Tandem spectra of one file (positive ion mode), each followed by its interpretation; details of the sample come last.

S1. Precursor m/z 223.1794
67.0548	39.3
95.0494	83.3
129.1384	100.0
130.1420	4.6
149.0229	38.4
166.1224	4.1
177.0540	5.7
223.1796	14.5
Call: Likely formula C13H22N2O ([M+H]+, ion C13H23N2O+). (p = 0.99). Retention time: 127 s.
Structure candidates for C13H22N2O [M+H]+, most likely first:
Nigragillin, CC=CC=CC(=O)N1CC(C)N(C)CC1C 0.28
1-(2,4,6-trimethylpiperazin-1-yl)hexa-2,4-dien-1-one, CC=CC=CC(=O)N1C(C)CN(C)CC1C 0.10
none of these 0.62
Peak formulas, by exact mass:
223.1796 = C13H23N2O+ (precursor)
166.1224 = C10H16NO+
129.1384 = C7H17N2+
95.0494 = C6H7O+
67.0548 = C5H7+

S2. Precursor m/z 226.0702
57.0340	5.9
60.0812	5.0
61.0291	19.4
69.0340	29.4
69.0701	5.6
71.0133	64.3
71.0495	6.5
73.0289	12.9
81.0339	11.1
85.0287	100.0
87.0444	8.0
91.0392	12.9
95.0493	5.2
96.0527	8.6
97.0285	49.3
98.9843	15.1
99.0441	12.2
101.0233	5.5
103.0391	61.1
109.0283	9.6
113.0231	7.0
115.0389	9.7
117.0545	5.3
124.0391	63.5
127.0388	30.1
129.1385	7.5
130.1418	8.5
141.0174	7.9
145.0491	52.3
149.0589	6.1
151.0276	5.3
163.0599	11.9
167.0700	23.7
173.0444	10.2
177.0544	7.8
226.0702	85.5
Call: Composition C10H12NO5+; not identified further. (p = 0.98). Retention time: 126 s.
Peak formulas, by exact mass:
226.0702 = C10H12NO5+ (precursor)
173.0444 = C7H9O5+
167.0700 = C9H11O3+
149.0589 = C9H9O2+
145.0491 = C6H9O4+
141.0174 = C6H5O4+
127.0388 = C6H7O3+
124.0391 = C6H6NO2+
117.0545 = C5H9O3+
115.0389 = C5H7O3+
113.0231 = C5H5O3+
109.0283 = C6H5O2+
103.0391 = C4H7O3+
101.0233 = C4H5O3+
99.0441 = C5H7O2+
97.0285 = C5H5O2+
95.0493 = C6H7O+
91.0392 = C3H7O3+
87.0444 = C4H7O2+
85.0287 = C4H5O2+
81.0339 = C5H5O+
73.0289 = C3H5O2+
71.0495 = C4H7O+
71.0133 = C3H3O2+
69.0701 = C5H9+
69.0340 = C4H5O+
61.0291 = C2H5O2+
57.0340 = C3H5O+

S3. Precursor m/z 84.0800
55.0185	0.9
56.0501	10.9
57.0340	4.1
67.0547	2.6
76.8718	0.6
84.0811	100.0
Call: Composition C5H10N+; not identified further. (p = 1.00). Retention time: 112 s.
Peak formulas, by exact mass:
84.0811 = C5H10N+ (precursor)
67.0547 = C5H7+
56.0501 = C3H6N+

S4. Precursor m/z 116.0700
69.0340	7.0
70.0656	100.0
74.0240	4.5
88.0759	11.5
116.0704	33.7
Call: Composition C5H10NO2+; not identified further. Likely class: Carboxylic acids and derivatives. Possibly formed in the source. (p = 1.00). Retention time: 106 s.
Peak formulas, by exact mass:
116.0704 = C5H10NO2+ (precursor)
88.0759 = C4H10NO+
74.0240 = C2H4NO2+
70.0656 = C4H8N+
69.0340 = C4H5O+

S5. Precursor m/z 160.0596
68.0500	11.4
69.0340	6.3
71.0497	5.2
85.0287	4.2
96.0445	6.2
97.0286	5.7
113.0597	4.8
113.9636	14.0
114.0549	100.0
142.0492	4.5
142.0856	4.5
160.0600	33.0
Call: Likely formula C6H9NO4 ([M+H]+, ion C6H10NO4+). Likely class: Carboxylic acids and derivatives. (p = 0.86). Retention time: 123 s.
Structure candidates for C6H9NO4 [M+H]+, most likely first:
O=C(O)C1CCC(C(=O)O)N1 0.34
CC1(C(=O)O)CC(C(=O)O)N1 (in silico) 0.07
none of these 0.59
Peak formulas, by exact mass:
160.0600 = C6H10NO4+ (precursor)
142.0492 = C6H8NO3+
114.0549 = C5H8NO2+
97.0286 = C5H5O2+
96.0445 = C5H6NO+
85.0287 = C4H5O2+
71.0497 = C4H7O+
69.0340 = C4H5O+
68.0500 = C4H6N+

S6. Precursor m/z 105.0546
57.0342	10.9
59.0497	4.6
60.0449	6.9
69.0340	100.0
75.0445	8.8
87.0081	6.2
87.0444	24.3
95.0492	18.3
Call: Likely formula C4H8O3 ([M+H]+, ion C4H9O3+). (p = 0.96). Retention time: 133 s.
Peak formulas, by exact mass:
87.0444 = C4H7O2+
75.0445 = C3H7O2+
69.0340 = C4H5O+
59.0497 = C3H7O+
57.0342 = C3H5O+

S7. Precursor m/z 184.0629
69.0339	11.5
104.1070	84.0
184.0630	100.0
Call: Composition C5H14NO4S+; not identified further. Likely class: Organic sulfuric acids and derivatives. (p = 1.00). Retention time: 115 s.
Peak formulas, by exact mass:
184.0630 = C5H14NO4S+ (precursor)
104.1070 = C5H14NO+
69.0339 = C4H5O+

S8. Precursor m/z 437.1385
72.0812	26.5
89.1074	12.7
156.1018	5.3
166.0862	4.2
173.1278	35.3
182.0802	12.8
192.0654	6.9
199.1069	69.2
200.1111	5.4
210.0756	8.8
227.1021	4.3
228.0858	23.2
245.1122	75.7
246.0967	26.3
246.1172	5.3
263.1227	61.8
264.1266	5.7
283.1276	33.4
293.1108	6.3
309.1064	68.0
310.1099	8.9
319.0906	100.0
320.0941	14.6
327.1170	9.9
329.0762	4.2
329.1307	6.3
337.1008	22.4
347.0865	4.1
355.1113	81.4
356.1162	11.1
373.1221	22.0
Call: Likely formula C16H24N2O12 ([M+H]+, ion C16H25N2O12+). Likely class: Carboxylic acids and derivatives. (p = 0.96). Retention time: 133 s.
Structure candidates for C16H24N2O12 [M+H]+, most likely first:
Rhizoferrin, O=C(O)CC(O)(CC(=O)NCCCCNC(=O)CC(O)(CC(=O)O)C(=O)O)C(=O)O 0.14
O=C(CC(O)C(C(=O)O)C(=O)O)NCCCCNC(=O)CC(O)C(C(=O)O)C(=O)O 0.08
none of these 0.78
Peak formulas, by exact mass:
347.0865 = C16H15N2O7+
337.1008 = C12H19NO10+•
319.0906 = C12H17NO9+•
283.1276 = C13H19N2O5+
263.1227 = C10H19N2O6+
246.0967 = C10H16NO6+
245.1122 = C10H17N2O5+
228.0858 = C10H14NO5+
227.1021 = C10H15N2O4+
210.0756 = C10H12NO4+
199.1069 = C9H15N2O3+
192.0654 = C10H10NO3+
182.0802 = C9H12NO3+
173.1278 = C8H17N2O2+
166.0862 = C9H12NO2+
156.1018 = C8H14NO2+
89.1074 = C4H13N2+
72.0812 = C4H10N+

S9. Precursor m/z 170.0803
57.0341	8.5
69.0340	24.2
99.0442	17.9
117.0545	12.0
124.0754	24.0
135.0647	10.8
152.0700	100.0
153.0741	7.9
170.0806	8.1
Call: Composition C8H12NO3+; not identified further. (p = 0.99). Retention time: 118 s.
Peak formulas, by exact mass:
170.0806 = C8H12NO3+ (precursor)
152.0700 = C8H10NO2+
124.0754 = C7H10NO+
117.0545 = C5H9O3+
99.0442 = C5H7O2+
69.0340 = C4H5O+
57.0341 = C3H5O+

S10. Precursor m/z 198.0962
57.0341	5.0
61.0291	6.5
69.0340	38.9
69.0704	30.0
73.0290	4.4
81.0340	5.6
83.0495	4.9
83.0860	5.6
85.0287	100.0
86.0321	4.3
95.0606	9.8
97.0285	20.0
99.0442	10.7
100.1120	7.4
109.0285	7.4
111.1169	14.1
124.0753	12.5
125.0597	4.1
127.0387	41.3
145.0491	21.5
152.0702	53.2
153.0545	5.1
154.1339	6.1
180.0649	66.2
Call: Likely formula C6H12O6 ([M+NH4]+, ion C6H16NO6+). (p = 0.95). Retention time: 131 s.
Peak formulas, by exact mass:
145.0491 = C6H9O4+
127.0387 = C6H7O3+
109.0285 = C6H5O2+
99.0442 = C5H7O2+
97.0285 = C5H5O2+
85.0287 = C4H5O2+
83.0495 = C5H7O+
81.0340 = C5H5O+
73.0290 = C3H5O2+
69.0704 = C5H9+
69.0340 = C4H5O+
61.0291 = C2H5O2+
57.0341 = C3H5O+

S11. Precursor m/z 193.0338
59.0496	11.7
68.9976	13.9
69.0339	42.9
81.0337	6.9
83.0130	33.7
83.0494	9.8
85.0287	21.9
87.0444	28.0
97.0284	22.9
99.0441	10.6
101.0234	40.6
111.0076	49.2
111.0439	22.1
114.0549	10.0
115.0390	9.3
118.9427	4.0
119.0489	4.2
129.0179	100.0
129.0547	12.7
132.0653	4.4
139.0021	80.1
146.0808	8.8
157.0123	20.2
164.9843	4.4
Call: Likely formula C6H8O7 ([M+H]+, ion C6H9O7+). (p = 0.95). Retention time: 113 s.
Structure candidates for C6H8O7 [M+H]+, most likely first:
Citric acid, O=C(O)CC(O)(CC(=O)O)C(=O)O 0.42
2,3,4,5-tetrahydroxy-6-oxohex-2-enoic acid, O=CC(O)C(O)C(O)=C(O)C(=O)O 0.17
2-[(3R)-3,5,5-trihydroxy-2-oxooxolan-3-yl]acetic acid, O=C(O)CC1(O)CC(O)(O)OC1=O 0.05
3,5,6-trihydroxy-4-oxooxane-2-carboxylic acid, O=C1C(O)C(O)OC(C(=O)O)C1O 0.05
none of these 0.31
Peak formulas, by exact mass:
157.0123 = C6H5O5+
129.0179 = C5H5O4+
115.0390 = C5H7O3+
111.0076 = C5H3O3+
101.0234 = C4H5O3+
97.0284 = C5H5O2+
87.0444 = C4H7O2+
85.0287 = C4H5O2+
83.0130 = C4H3O2+
81.0337 = C5H5O+
69.0339 = C4H5O+
68.9976 = C3HO2+
59.0496 = C3H7O+

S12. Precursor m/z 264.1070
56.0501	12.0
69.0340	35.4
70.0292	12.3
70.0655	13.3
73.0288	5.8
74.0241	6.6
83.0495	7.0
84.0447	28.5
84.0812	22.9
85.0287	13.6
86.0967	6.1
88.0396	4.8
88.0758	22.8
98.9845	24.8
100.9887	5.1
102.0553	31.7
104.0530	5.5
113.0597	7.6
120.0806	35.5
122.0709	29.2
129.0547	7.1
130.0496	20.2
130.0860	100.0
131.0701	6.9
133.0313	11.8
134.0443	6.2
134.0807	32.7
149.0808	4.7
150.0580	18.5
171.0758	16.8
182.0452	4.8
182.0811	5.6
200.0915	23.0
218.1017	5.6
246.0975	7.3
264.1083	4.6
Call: Likely formula C10H17NO7 ([M+H]+, ion C10H18NO7+). (p = 0.94). Retention time: 120 s.
Structure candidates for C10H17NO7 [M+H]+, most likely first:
CC(C)(CO)C(O)C(=O)NC(CC(=O)O)C(=O)O (in silico) 0.13
none of these 0.87
Peak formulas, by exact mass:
264.1083 = C10H18NO7+ (precursor)
246.0975 = C10H16NO6+
218.1017 = C9H16NO5+
200.0915 = C9H14NO4+
182.0811 = C9H12NO3+
182.0452 = C8H8NO4+
149.0808 = C6H13O4+
134.0807 = C5H12NO3+
134.0443 = C4H8NO4+
131.0701 = C6H11O3+
130.0860 = C6H12NO2+
130.0496 = C5H8NO3+
129.0547 = C6H9O3+
120.0806 = C8H10N+
113.0597 = C6H9O2+
102.0553 = C4H8NO2+
88.0758 = C4H10NO+
88.0396 = C3H6NO2+
86.0967 = C5H12N+
85.0287 = C4H5O2+
84.0812 = C5H10N+
84.0447 = C4H6NO+
83.0495 = C5H7O+
74.0241 = C2H4NO2+
73.0288 = C3H5O2+
70.0655 = C4H8N+
70.0292 = C3H4NO+
69.0340 = C4H5O+
56.0501 = C3H6N+

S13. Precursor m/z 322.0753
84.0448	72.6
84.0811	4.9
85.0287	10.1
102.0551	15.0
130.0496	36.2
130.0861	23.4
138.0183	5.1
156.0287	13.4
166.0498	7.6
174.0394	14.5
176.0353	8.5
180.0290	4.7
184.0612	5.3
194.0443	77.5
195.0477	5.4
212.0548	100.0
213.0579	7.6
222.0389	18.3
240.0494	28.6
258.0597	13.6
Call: Likely formula C11H15NO10 ([M+H]+, ion C11H16NO10+). Likely class: Carboxylic acids and derivatives. (p = 0.99). Retention time: 119 s.
Structure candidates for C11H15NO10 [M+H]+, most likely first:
O=C(O)CCC(NC(=O)CC(O)(CC(=O)O)C(=O)O)C(=O)O 0.30
O=C(O)CCC(NC(=O)C(O)(CC(=O)O)CC(=O)O)C(=O)O 0.23
NC(CCC(=O)O)C(=O)OC(CC(=O)O)(CC(=O)O)C(=O)O 0.05
none of these 0.42
Peak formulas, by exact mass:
258.0597 = C10H12NO7+
240.0494 = C10H10NO6+
222.0389 = C10H8NO5+
212.0548 = C9H10NO5+
194.0443 = C9H8NO4+
184.0612 = C8H10NO4+
180.0290 = C8H6NO4+
174.0394 = C6H8NO5+
166.0498 = C8H8NO3+
156.0287 = C6H6NO4+
138.0183 = C6H4NO3+
130.0861 = C6H12NO2+
130.0496 = C5H8NO3+
102.0551 = C4H8NO2+
85.0287 = C4H5O2+
84.0811 = C5H10N+
84.0448 = C4H6NO+

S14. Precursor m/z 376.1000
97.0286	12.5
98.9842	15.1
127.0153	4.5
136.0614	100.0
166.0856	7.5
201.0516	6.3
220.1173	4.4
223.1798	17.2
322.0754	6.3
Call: Likely formula C12H18N5O7P ([M+H]+, ion C12H19N5O7P+). Likely class: Purine nucleotides. (p = 0.91). Retention time: 131 s.
Peak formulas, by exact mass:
201.0516 = C5H14O6P+
136.0614 = C5H6N5+
127.0153 = C2H8O4P+
98.9842 = H4O4P+
97.0286 = C5H5O2+

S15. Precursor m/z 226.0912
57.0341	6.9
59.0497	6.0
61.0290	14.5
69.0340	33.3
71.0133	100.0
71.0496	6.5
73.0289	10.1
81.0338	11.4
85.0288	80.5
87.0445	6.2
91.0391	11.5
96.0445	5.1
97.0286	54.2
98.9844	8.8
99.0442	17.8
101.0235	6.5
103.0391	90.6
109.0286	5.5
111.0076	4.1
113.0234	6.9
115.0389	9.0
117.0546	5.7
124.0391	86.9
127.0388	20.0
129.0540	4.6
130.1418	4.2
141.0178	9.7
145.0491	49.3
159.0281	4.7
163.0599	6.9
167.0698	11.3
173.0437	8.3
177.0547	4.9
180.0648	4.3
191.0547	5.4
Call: Composition C7H16NO7+; not identified further. (p = 1.00). Retention time: 122 s.
Peak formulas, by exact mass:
191.0547 = C7H11O6+
173.0437 = C7H9O5+
163.0599 = C6H11O5+
159.0281 = C6H7O5+
145.0491 = C6H9O4+
141.0178 = C6H5O4+
129.0540 = C6H9O3+
127.0388 = C6H7O3+
117.0546 = C5H9O3+
115.0389 = C5H7O3+
113.0234 = C5H5O3+
111.0076 = C5H3O3+
109.0286 = C6H5O2+
103.0391 = C4H7O3+
101.0235 = C4H5O3+
99.0442 = C5H7O2+
97.0286 = C5H5O2+
91.0391 = C3H7O3+
87.0445 = C4H7O2+
85.0288 = C4H5O2+
81.0338 = C5H5O+
73.0289 = C3H5O2+
71.0496 = C4H7O+
71.0133 = C3H3O2+
69.0340 = C4H5O+
61.0290 = C2H5O2+
59.0497 = C3H7O+
57.0341 = C3H5O+

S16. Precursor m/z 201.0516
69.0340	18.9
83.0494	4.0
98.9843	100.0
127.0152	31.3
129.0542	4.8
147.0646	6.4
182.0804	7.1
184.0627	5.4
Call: Likely formula C5H13O6P ([M+H]+, ion C5H14O6P+). (p = 0.93). Retention time: 127 s.
Structure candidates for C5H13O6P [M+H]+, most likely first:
1,3-dihydroxypropan-2-yl ethyl hydrogen phosphate, CCOP(=O)(O)OC(CO)CO 0.28
2,3-dihydroxypropyl ethyl hydrogen phosphate, CCOP(=O)(O)OCC(O)CO 0.21
none of these 0.51
Peak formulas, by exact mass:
127.0152 = C2H8O4P+
98.9843 = H4O4P+
83.0494 = C5H7O+
69.0340 = C4H5O+

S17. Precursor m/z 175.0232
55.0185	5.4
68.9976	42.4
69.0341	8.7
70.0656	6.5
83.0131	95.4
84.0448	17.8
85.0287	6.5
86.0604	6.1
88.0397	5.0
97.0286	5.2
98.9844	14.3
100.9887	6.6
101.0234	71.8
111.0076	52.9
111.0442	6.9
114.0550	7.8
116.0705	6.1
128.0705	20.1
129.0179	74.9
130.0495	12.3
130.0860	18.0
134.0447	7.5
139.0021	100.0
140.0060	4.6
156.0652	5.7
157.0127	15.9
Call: Composition C6H7O6+; not identified further. (p = 1.00). Retention time: 127 s.
Peak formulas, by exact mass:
157.0127 = C6H5O5+
129.0179 = C5H5O4+
111.0076 = C5H3O3+
101.0234 = C4H5O3+
97.0286 = C5H5O2+
85.0287 = C4H5O2+
83.0131 = C4H3O2+
69.0341 = C4H5O+
68.9976 = C3HO2+
55.0185 = C3H3O+

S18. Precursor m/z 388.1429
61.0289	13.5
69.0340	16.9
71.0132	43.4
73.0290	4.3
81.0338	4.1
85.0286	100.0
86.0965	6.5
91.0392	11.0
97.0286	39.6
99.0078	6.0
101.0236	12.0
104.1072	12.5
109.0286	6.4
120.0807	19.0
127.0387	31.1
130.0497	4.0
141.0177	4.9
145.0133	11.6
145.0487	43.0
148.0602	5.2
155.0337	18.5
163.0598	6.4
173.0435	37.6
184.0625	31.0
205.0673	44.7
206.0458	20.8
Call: Likely formula C13H22O12 ([M+NH4]+, ion C13H26NO12+). Likely class: Organooxygen compounds. (p = 0.97). Retention time: 113 s.
Peak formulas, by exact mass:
173.0435 = C7H9O5+
163.0598 = C6H11O5+
155.0337 = C7H7O4+
145.0487 = C6H9O4+
145.0133 = C5H5O5+
141.0177 = C6H5O4+
127.0387 = C6H7O3+
109.0286 = C6H5O2+
101.0236 = C4H5O3+
99.0078 = C4H3O3+
97.0286 = C5H5O2+
91.0392 = C3H7O3+
85.0286 = C4H5O2+
81.0338 = C5H5O+
73.0290 = C3H5O2+
71.0132 = C3H3O2+
69.0340 = C4H5O+
61.0289 = C2H5O2+

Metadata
The study covers: Bacteria, Fungi
Acquired on: Q Exactive Plus
Run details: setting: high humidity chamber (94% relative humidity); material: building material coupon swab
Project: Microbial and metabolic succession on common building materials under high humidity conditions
